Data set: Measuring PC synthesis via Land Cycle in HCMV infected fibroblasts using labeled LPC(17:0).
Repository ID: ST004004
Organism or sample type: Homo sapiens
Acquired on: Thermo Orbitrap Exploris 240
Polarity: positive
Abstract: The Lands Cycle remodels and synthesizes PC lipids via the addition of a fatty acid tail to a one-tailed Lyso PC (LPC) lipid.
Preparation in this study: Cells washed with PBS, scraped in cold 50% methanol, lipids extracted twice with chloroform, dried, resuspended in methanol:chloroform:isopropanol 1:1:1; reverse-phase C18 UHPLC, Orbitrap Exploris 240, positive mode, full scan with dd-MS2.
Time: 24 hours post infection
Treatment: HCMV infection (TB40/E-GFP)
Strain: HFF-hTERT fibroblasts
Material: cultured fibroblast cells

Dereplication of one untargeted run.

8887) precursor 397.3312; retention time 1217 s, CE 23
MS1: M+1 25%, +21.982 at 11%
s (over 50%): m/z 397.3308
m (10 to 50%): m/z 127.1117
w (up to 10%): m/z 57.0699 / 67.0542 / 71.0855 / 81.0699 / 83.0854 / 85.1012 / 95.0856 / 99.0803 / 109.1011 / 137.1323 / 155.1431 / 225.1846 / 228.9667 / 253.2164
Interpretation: The ion is C24H45O4+. Possibly formed in the source.
Peak formulas, by exact mass: 57.0699: C4H9+ | 67.0542: C5H7+ | 71.0855: C5H11+ | 81.0699: C6H9+ | 83.0854: C6H11+ | 85.1012: C6H13+ | 95.0856: C7H11+ | 99.0803: C6H11O+ | 109.1011: C8H13+ | 127.1117: C8H15O+ | 137.1323: C10H17+ | 155.1431: C10H19O+ | 225.1846: C14H25O2+ (loss of C10H20O2) | 253.2164: C16H29O2+ (loss of C8H16O2) | 397.3308: C24H45O4+ (precursor)

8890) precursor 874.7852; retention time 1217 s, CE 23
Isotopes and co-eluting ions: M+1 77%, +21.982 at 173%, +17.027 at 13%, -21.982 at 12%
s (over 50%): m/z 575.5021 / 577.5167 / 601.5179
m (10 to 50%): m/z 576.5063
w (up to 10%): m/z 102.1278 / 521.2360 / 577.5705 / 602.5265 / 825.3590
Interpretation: Lipid: TG 52:3 (C55H100O6, [M+NH4]+).
Peak formulas, by exact mass: 102.1278: C6H16N+ | 575.5021: C37H67O4+ | 601.5179: C39H69O4+

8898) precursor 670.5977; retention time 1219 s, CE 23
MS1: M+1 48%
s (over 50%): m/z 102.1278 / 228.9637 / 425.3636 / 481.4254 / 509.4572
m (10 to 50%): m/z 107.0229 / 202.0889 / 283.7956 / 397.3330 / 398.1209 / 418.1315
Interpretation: The ion is C40H80NO6+.
Peak formulas, by exact mass: 425.3636: C26H49O4+ | 481.4254: C30H57O4+ (loss of C10H23NO2) | 509.4572: C32H61O4+ (loss of C8H19NO2)

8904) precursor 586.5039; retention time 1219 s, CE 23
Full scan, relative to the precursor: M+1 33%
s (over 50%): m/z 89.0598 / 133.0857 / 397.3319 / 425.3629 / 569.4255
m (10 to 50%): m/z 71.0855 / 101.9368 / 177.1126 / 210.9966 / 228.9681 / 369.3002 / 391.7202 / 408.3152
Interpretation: Tentative composition C34H68NO6+.
Peak formulas, by exact mass: 71.0855: C5H11+ | 369.3002: C22H41O4+ | 397.3319: C24H45O4+ (loss of C10H23NO2) | 425.3629: C26H49O4+ (loss of C8H19NO2)

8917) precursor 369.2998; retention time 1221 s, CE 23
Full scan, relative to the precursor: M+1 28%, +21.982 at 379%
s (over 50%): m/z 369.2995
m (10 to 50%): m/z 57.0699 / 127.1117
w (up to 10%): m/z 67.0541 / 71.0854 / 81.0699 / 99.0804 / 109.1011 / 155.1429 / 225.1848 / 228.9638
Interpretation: The ion is C22H41O4+.
Peak formulas, by exact mass: 57.0699: C4H9+ | 67.0541: C5H7+ | 71.0854: C5H11+ | 81.0699: C6H9+ | 99.0804: C6H11O+ | 109.1011: C8H13+ | 127.1117: C8H15O+ | 225.1848: C14H25O2+ (loss of C8H16O2) | 369.2995: C22H41O4+ (precursor)
